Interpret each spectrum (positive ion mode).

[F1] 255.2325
strong (>30%): 83.0851 [C6H11+] 97.1018 [C7H13+] 121.1002 [C9H13+] 125.0960 [C8H13O+] 135.1157 [C10H15+] 149.1340 163.1503 167.1458 219.2117 [C16H27+ loss of 2 H2O] 237.2249
Best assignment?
Ion formula C16H31O2+; adduct and structure open. RT = 547 s

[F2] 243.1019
strong (>30%): 131.0490 [C9H7O+] 189.0545 [C11H9O3+ loss of C4H6] 243.1014 [C15H15O3+ (precursor)]
medium (5-30%): 159.0433 [C10H7O2+ loss of C5H8O] 173.0585 [C11H9O2+ loss of C4H6O] 175.0375 177.0553 [C10H9O3+ loss of C5H6] 187.0395 [C11H7O3+ loss of C4H8] 201.0564 211.0763 [C14H11O2+ loss of CH4O]
Which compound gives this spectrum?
Ion formula C15H15O3+; adduct and structure open. RT = 549 s

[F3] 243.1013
strong (>30%): 131.0491 [C9H7O+] 189.0540 [C11H9O3+ loss of C4H6] 243.1013 [C15H15O3+ (precursor)]
medium (5-30%): 132.0506 159.0450 [C10H7O2+ loss of C5H8O] 173.0591 [C11H9O2+ loss of C4H6O] 175.0397 [C10H7O3+ loss of C5H8] 177.0529 187.0379 [C11H7O3+ loss of C4H8] 201.0531 [C12H9O3+ loss of C3H6]
Which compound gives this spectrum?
Ion formula C15H15O3+; adduct and structure open. RT = 467 s

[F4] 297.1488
strong (>30%): 241.0865 [C15H13O3+ loss of C4H8] 297.1487 [C19H21O3+ (precursor)]
medium (5-30%): 159.0446 [C10H7O2+] 187.0393 [C11H7O3+] 195.0814 [C14H11O+] 213.0909 [C14H13O2+ loss of C5H8O] 223.0769 242.0897
weak (<5%): 142.0778 273.0772
Annotation?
Ion formula C19H21O3+; adduct and structure open. RT = 484 s

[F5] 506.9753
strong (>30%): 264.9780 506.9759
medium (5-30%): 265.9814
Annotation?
No annotation. RT = 460 s

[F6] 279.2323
strong (>30%): 81.0696 [C6H9+] 95.0849 [C7H11+] 109.1016 [C8H13+] 123.1171 [C9H15+] 137.1342 279.2335 [C18H31O2+ (precursor)]
medium (5-30%): 107.0867 135.1163 [C10H15+] 163.1472 [C12H19+] 261.2200 [C18H29O+ loss of H2O]
Best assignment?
Ion formula C18H31O2+; adduct and structure open. RT = 532 s

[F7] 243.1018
strong (>30%): 189.0556 [C11H9O3+ loss of C4H6] 243.1014 [C15H15O3+ (precursor)]
medium (5-30%): 131.0510 159.0438 [C10H7O2+ loss of C5H8O] 173.0599 [C11H9O2+ loss of C4H6O] 175.0383 [C10H7O3+ loss of C5H8] 187.0379 [C11H7O3+ loss of C4H8] 190.0600 201.0541 [C12H9O3+ loss of C3H6] 215.0733
What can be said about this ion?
Ion formula C15H15O3+; adduct and structure open. RT = 519 s

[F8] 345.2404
strong (>30%): 81.0312 [C3H6NaO+] 125.0575 [C5H10NaO2+] 243.1725 [C15H24NaO+] 343.2242 345.2411 [C20H34NaO3+ (precursor)]
medium (5-30%): 81.0678 147.1141 163.1461 244.1748 261.1827 [C15H26NaO2+ loss of C5H8O]
What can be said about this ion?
Ion formula C20H34NaO3+; adduct and structure open. RT = 537 s.
Candidates for C20H34O3 [M+Na]+, with the chance of each: CC(C)CC(=O)OC1CC(C)(C)C2CCC3(C)CC12CCC3O: 0.06; CC(C)CC(=O)OC1CC2(C)OC(C)(C)C1CC1C(C)CCC12: 0.06; CC1=CCC2(C)CCC(O)(C(C)C)C2C(OC(=O)CC(C)C)C1: 0.04; something else: 0.84

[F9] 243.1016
strong (>30%): 189.0549 [C11H9O3+ loss of C4H6] 243.1023 [C15H15O3+ (precursor)]
medium (5-30%): 131.0497 [C9H7O+] 159.0432 [C10H7O2+ loss of C5H8O] 173.0602 [C11H9O2+ loss of C4H6O] 175.0396 [C10H7O3+ loss of C5H8] 187.0383 [C11H7O3+ loss of C4H8] 190.0574 201.0544 [C12H9O3+ loss of C3H6] 213.0554 [C13H9O3+ loss of C2H6]
What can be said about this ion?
Ion formula C15H15O3+; adduct and structure open. RT = 483 s

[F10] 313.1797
strong (>30%): 189.0547 [C11H9O3+] 257.1170 [C16H17O3+ loss of C4H8] 313.1797 [C20H25O3+ (precursor)]
medium (5-30%): 145.0649 [C10H9O+] 159.0796 [C11H11O+] 173.0586 [C11H9O2+] 190.0579 201.0547 [C12H9O3+] 215.0706 [C13H11O3+ loss of C7H14] 258.1196
Which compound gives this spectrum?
Ion formula C20H25O3+; adduct and structure open. RT = 508 s

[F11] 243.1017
strong (>30%): 131.0495 [C9H7O+] 189.0550 [C11H9O3+ loss of C4H6] 243.1016 [C15H15O3+ (precursor)]
medium (5-30%): 128.0619 [C10H8+•] 159.0435 [C10H7O2+ loss of C5H8O] 173.0587 [C11H9O2+ loss of C4H6O] 175.0383 [C10H7O3+ loss of C5H8] 187.0401 [C11H7O3+ loss of C4H8] 190.0558 201.0536 [C12H9O3+ loss of C3H6]
Best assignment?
Ion formula C15H15O3+; adduct and structure open. RT = 551 s

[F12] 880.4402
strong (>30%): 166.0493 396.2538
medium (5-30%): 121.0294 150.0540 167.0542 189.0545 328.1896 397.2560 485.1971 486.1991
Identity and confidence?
Unassigned. RT = 501 s

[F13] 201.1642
strong (>30%): 81.0691 [C6H9+] 145.1007 [C11H13+ loss of C4H8] 147.1177 [C11H15+ loss of C4H6] 159.1160 [C12H15+ loss of C3H6] 201.1637 [C15H21+ (precursor)]
medium (5-30%): 109.1004 [C8H13+ loss of C7H8] 119.0849 [C9H11+ loss of C6H10] 131.0856 [C10H11+ loss of C5H10] 143.0841 173.1315 [C13H17+ loss of C2H4]
Best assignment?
Ion formula C15H21+; adduct and structure open. RT = 454 s

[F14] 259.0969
strong (>30%): 259.0974 [C15H15O4+ (precursor)]
medium (5-30%): 189.0544 [C11H9O3+ loss of C4H6O] 201.0559 205.0485 [C11H9O4+ loss of C4H6] 217.0500 [C12H9O4+ loss of C3H6] 227.0714 [C14H11O3+ loss of CH4O] 229.0497 [C13H9O4+ loss of C2H6] 244.0732 [C14H12O4+•]
weak (<5%): 217.0863 [C13H13O3+ loss of C2H2O] 230.0555
Which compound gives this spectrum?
Ion formula C15H15O4+; adduct and structure open. Class: Coumarins and derivatives. RT = 510 s

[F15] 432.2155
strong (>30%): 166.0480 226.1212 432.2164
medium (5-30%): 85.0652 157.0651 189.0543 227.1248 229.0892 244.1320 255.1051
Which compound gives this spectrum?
Unassigned. RT = 449 s

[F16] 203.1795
strong (>30%): 147.1173 [C11H15+ loss of C4H8] 203.1797 [C15H23+ (precursor)]
medium (5-30%): 95.0852 [C7H11+] 109.1012 [C8H13+ loss of C7H10] 119.0864 [C9H11+ loss of C6H12] 121.1017 [C9H13+ loss of C6H10] 123.1168 [C9H15+ loss of C6H8] 133.1004 [C10H13+ loss of C5H10] 135.1168 [C10H15+ loss of C5H8] 149.1323 [C11H17+ loss of C4H6]
Annotation?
Ion formula C15H23+; adduct and structure open. RT = 442 s

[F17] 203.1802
strong (>30%): 81.0702 [C6H9+] 203.1806 [C15H23+ (precursor)]
medium (5-30%): 95.0849 [C7H11+] 105.0710 109.1009 [C8H13+ loss of C7H10] 119.0854 [C9H11+ loss of C6H12] 121.1014 [C9H13+ loss of C6H10] 133.1007 [C10H13+ loss of C5H10] 147.1154 149.1334 [C11H17+ loss of C4H6]
Best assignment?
Ion formula C15H23+; adduct and structure open. RT = 505 s

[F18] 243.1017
strong (>30%): 189.0548 [C11H9O3+ loss of C4H6] 243.1024 [C15H15O3+ (precursor)]
medium (5-30%): 131.0497 [C9H7O+] 159.0434 [C10H7O2+ loss of C5H8O] 173.0608 175.0395 [C10H7O3+ loss of C5H8] 187.0397 [C11H7O3+ loss of C4H8] 190.0562 201.0555 [C12H9O3+ loss of C3H6] 213.0538 [C13H9O3+ loss of C2H6]
Which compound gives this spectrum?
Ion formula C15H15O3+; adduct and structure open. RT = 485 s

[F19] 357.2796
strong (>30%): 93.0696 [C7H9+] 95.0853 [C7H11+] 113.0965 [C7H13O+] 133.1012 [C10H13+] 147.1168 [C11H15+] 151.1126 [C10H15O+] 159.1168 [C12H15+] 165.1275 [C11H17O+] 173.1328 [C13H17+] 339.2693 [C24H35O+ loss of H2O]
What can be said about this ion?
Ion formula C24H37O2+; adduct and structure open. RT = 519 s

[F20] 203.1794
strong (>30%): 203.1802 [C15H23+ (precursor)]
medium (5-30%): 81.0696 [C6H9+] 95.0856 [C7H11+] 107.0846 [C8H11+ loss of C7H12] 109.1009 [C8H13+ loss of C7H10] 119.0856 [C9H11+ loss of C6H12] 133.1008 [C10H13+ loss of C5H10] 147.1176 [C11H15+ loss of C4H8] 149.1308 161.1322 [C12H17+ loss of C3H6]
What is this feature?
Ion formula C15H23+; adduct and structure open. RT = 502 s

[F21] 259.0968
strong (>30%): 259.0974 [C15H15O4+ (precursor)]
medium (5-30%): 189.0538 [C11H9O3+ loss of C4H6O] 201.0545 [C12H9O3+ loss of C3H6O] 205.0500 [C11H9O4+ loss of C4H6] 217.0491 [C12H9O4+ loss of C3H6] 227.0704 [C14H11O3+ loss of CH4O] 229.0498 [C13H9O4+ loss of C2H6]
weak (<5%): 161.0593 [C10H9O2+ loss of C5H6O2] 202.0301 244.0743 [C14H12O4+•]
Identity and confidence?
Ion formula C15H15O4+; adduct and structure open. Class: Coumarins and derivatives. RT = 544 s

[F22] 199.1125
strong (>30%): 199.1126 [C14H15O+ (precursor)]
medium (5-30%): 128.0626 [C10H8+•] 129.0697 [C10H9+ loss of C4H6O] 157.0652 [C11H9O+ loss of C3H6] 169.0652 [C12H9O+ loss of C2H6] 171.0803 [C12H11O+ loss of C2H4] 181.1016 [C14H13+ loss of H2O] 184.0886 [C13H12O+•]
weak (<5%): 166.0773 [C13H10+•] 170.0721 [C12H10O+•]
What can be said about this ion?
Ion formula C14H15O+; adduct and structure open. RT = 514 s

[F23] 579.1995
strong (>30%): 335.1239 [C19H20NaO4+] 579.2015 [C33H32NaO8+ (precursor)]
medium (5-30%): 251.0686 267.0640 268.0719 334.1188 336.1292 353.1386 [C21H21O5+] 510.1347 511.1315
What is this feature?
Likely formula C33H32O8 ([M+Na]+, ion C33H32NaO8+). RT = 479 s.
Candidates for C33H32O8 [M+Na]+, with the chance of each: C=CC(C)(C)c1c2c(c(OC3c4c(ccc5ccc(=O)oc45)OC(C)(C)C3O)c3ccc(=O)oc13)C=CC(C)(C)O2: 0.09; C=CC(C)(C)c1c2c(cc3ccc(=O)oc13)C(OC1c3c(ccc4ccc(=O)oc34)OC(C)(C)C1O)=CC(C)(C)O2: 0.03; something else: 0.88

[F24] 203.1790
strong (>30%): 203.1793 [C15H23+ (precursor)]
medium (5-30%): 81.0695 [C6H9+] 95.0853 [C7H11+] 105.0692 [C8H9+ loss of C7H14] 109.1009 [C8H13+ loss of C7H10] 119.0852 [C9H11+ loss of C6H12] 123.1161 [C9H15+ loss of C6H8] 133.1009 [C10H13+ loss of C5H10] 147.1168 [C11H15+ loss of C4H8] 161.1321 [C12H17+ loss of C3H6]
What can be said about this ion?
Ion formula C15H23+; adduct and structure open. RT = 441 s

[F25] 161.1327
strong (>30%): 105.0694 [C8H9+ loss of C4H8] 119.0860 [C9H11+ loss of C3H6] 161.1337 [C12H17+ (precursor)]
medium (5-30%): 80.0579 81.0706 [C6H9+ loss of C6H8] 93.0683 106.0715 107.0851 [C8H11+ loss of C4H6] 121.0994 133.1020 [C10H13+ loss of C2H4]
Identity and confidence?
Ion formula C12H17+; adduct and structure open. RT = 510 s

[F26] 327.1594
strong (>30%): 271.0954 [C16H15O4+ loss of C4H8] 327.1588
medium (5-30%): 217.0515 239.0716 [C15H11O3+ loss of C5H12O] 241.0504 [C14H9O4+ loss of C6H14] 259.0977 [C15H15O4+ loss of C5H8] 261.0732 285.1127 [C17H17O4+ loss of C3H6] 286.1145 297.1121 [C18H17O4+ loss of C2H6]
Best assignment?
Likely formula C20H22O4 ([M+H]+, ion C20H23O4+). RT = 534 s.
Candidates for C20H22O4 [M+H]+, with the chance of each: Dentatin, C=CC(C)(C)c1c2c(c(OC)c3ccc(=O)oc13)C=CC(C)(C)O2: 0.29; C=CC(C)(C)c1c(OC)c2c(c3ccc(=O)oc13)OC(C)(C)C=C2: 0.17; something else: 0.54

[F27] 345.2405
strong (>30%): 81.0315 [C3H6NaO+] 125.0567 [C5H10NaO2+] 243.1716 [C15H24NaO+] 343.2245 345.2417 [C20H34NaO3+ (precursor)]
medium (5-30%): 81.0704 [C6H9+] 163.1480 [C12H19+] 227.0699 244.1765 261.1857 [C17H25O2+ loss of C3H9NaO]
What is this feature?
Ion formula C20H34NaO3+; adduct and structure open. RT = 538 s.
Candidates for C20H34O3 [M+Na]+, with the chance of each: CC(C)CC(=O)OC1CC(C)(C)C2CCC3(C)CC12CCC3O: 0.06; CC(C)CC(=O)OC1CC2(C)OC(C)(C)C1CC1C(C)CCC12: 0.06; CC1=CCC2(C)CCC(O)(C(C)C)C2C(OC(=O)CC(C)C)C1: 0.04; something else: 0.84

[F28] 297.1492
strong (>30%): 241.0863 [C15H13O3+ loss of C4H8] 297.1502 [C19H21O3+ (precursor)]
medium (5-30%): 187.0382 [C11H7O3+] 195.0788 213.0909 [C14H13O2+ loss of C5H8O] 223.0762 [C15H11O2+ loss of C4H10O] 242.0917
weak (<5%): 167.0858 199.0763 226.0593
Which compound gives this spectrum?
Ion formula C19H21O3+; adduct and structure open. RT = 485 s.
Candidates for C19H20O3 [M+H]+, with the chance of each: CC(C)=CCc1c2c(cc3ccc(=O)oc13)C=CC(C)(C)O2: 0.34; CC(C)=CCc1cc2cc3c(cc2oc1=O)OC(C)(C)C=C3: 0.10; something else: 0.56

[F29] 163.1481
strong (>30%): 81.0695 [C6H9+ loss of C6H10] 107.0851 [C8H11+ loss of C4H8] 163.1481 [C12H19+ (precursor)]
medium (5-30%): 95.0855 [C7H11+ loss of C5H8]
weak (<5%): 79.0538 [C6H7+ loss of C6H12] 82.0737 93.0676 108.0899 121.1010 [C9H13+ loss of C3H6] 135.1152
Identity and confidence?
Ion formula C12H19+; adduct and structure open. RT = 442 s

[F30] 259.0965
strong (>30%): 259.0966 [C15H15O4+ (precursor)]
medium (5-30%): 189.0543 [C11H9O3+ loss of C4H6O] 205.0491 [C11H9O4+ loss of C4H6] 217.0488 [C12H9O4+ loss of C3H6] 227.0700 [C14H11O3+ loss of CH4O] 229.0489 [C13H9O4+ loss of C2H6]
weak (<5%): 201.0539 [C12H9O3+ loss of C3H6O] 213.0529 230.0530 244.0723 [C14H12O4+•]
What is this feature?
Likely formula C15H14O4 ([M+H]+, ion C15H15O4+). RT = 444 s.
Candidates for C15H14O4 [M+H]+, with the chance of each: Xanthoxyletin, COc1c2c(cc3oc(=O)ccc13)OC(C)(C)C=C2: 0.24; 5-Methoxyseselin, COc1cc2c(c3oc(=O)ccc13)C=CC(C)(C)O2: 0.07; something else: 0.69

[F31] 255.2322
strong (>30%): 83.0852 [C6H11+] 97.1006 [C7H13+] 135.1160 [C10H15+] 149.1341 219.2099 [C16H27+ loss of 2 H2O] 237.2232
medium (5-30%): 93.0694 [C7H9+] 121.1018 [C9H13+] 153.1278 [C10H17O+] 167.1410
Best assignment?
Ion formula C16H31O2+; adduct and structure open. RT = 548 s

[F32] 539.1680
strong (>30%): 267.0632 539.1683 [C30H28NaO8+ (precursor)]
medium (5-30%): 268.0681 295.0950 321.1099
weak (<5%): 189.0552 [C11H9O3+] 265.0839 [C15H14NaO3+] 322.1124 341.1758 439.2075
What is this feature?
Likely formula C30H28O8 ([M+Na]+, ion C30H28NaO8+). RT = 443 s

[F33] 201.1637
strong (>30%): 201.1647 [C15H21+ (precursor)]
medium (5-30%): 93.0705 [C7H9+] 95.0848 [C7H11+] 107.0849 [C8H11+ loss of C7H10] 131.0837 133.1003 [C10H13+ loss of C5H8] 145.1017 [C11H13+ loss of C4H8] 147.1148 159.1169 [C12H15+ loss of C3H6] 173.1331 [C13H17+ loss of C2H4]
What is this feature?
Ion formula C15H21+; adduct and structure open. RT = 466 s

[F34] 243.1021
strong (>30%): 189.0541 [C11H9O3+ loss of C4H6] 243.1019 [C15H15O3+ (precursor)]
medium (5-30%): 131.0487 [C9H7O+] 159.0467 173.0591 [C11H9O2+ loss of C4H6O] 175.0387 [C10H7O3+ loss of C5H8] 187.0383 [C11H7O3+ loss of C4H8] 201.0564 213.0524 215.0699 [C13H11O3+ loss of C2H4]
Annotation?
Ion formula C15H15O3+; adduct and structure open. RT = 516 s

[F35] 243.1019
strong (>30%): 189.0544 [C11H9O3+ loss of C4H6] 243.1017 [C15H15O3+ (precursor)]
medium (5-30%): 131.0482 [C9H7O+] 159.0456 173.0573 175.0383 [C10H7O3+ loss of C5H8] 187.0384 [C11H7O3+ loss of C4H8] 190.0584 201.0536 [C12H9O3+ loss of C3H6]
weak (<5%): 213.0923
Which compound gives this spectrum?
Ion formula C15H15O3+; adduct and structure open. RT = 517 s

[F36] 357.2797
strong (>30%): 93.0697 [C7H9+] 119.0854 [C9H11+] 133.1012 [C10H13+] 147.1169 [C11H15+] 151.1124 [C10H15O+] 161.1324 [C12H17+] 165.1279 [C11H17O+] 173.1327 [C13H17+] 213.1643 [C16H21+] 339.2684 [C24H35O+ loss of H2O]
What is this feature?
Ion formula C24H37O2+; adduct and structure open. RT = 516 s

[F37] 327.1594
strong (>30%): 327.1606
medium (5-30%): 211.0783 239.0703 [C15H11O3+ loss of C5H12O] 241.0498 [C14H9O4+ loss of C6H14] 253.0879 255.0656 [C15H11O4+ loss of C5H12] 259.0971 [C15H15O4+ loss of C5H8] 271.0970 [C16H15O4+ loss of C4H8] 285.1115 [C17H17O4+ loss of C3H6] 297.1147
What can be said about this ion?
Likely formula C20H22O4 ([M+H]+, ion C20H23O4+). RT = 538 s.
Candidates for C20H22O4 [M+H]+, with the chance of each: Dentatin, C=CC(C)(C)c1c2c(c(OC)c3ccc(=O)oc13)C=CC(C)(C)O2: 0.29; C=CC(C)(C)c1c(OC)c2c(c3ccc(=O)oc13)OC(C)(C)C=C2: 0.17; something else: 0.54

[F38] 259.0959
strong (>30%): 259.0961 [C15H15O4+ (precursor)]
medium (5-30%): 189.0556 [C11H9O3+ loss of C4H6O] 203.0341 [C11H7O4+ loss of C4H8] 217.0500 [C12H9O4+ loss of C3H6] 227.0712 [C14H11O3+ loss of CH4O] 229.0492 [C13H9O4+ loss of C2H6] 257.0813
weak (<5%): 202.0251 [C11H6O4+•] 202.0865 205.0492 [C11H9O4+ loss of C4H6]
Identity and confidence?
Likely formula C15H14O4 ([M+H]+, ion C15H15O4+). RT = 552 s.
Candidates for C15H14O4 [M+H]+, with the chance of each: Xanthoxyletin, COc1c2c(cc3oc(=O)ccc13)OC(C)(C)C=C2: 0.24; 5-Methoxyseselin, COc1cc2c(c3oc(=O)ccc13)C=CC(C)(C)O2: 0.07; something else: 0.69

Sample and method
Organism: Citrus sinensis
Acquired on: maXis 4G
Study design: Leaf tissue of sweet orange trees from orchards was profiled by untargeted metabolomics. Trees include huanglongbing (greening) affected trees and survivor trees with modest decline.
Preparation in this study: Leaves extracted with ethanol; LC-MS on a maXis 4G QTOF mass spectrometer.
Method: maXis 4G LC-MS
Material: leaf
Extract: ethanol
Title: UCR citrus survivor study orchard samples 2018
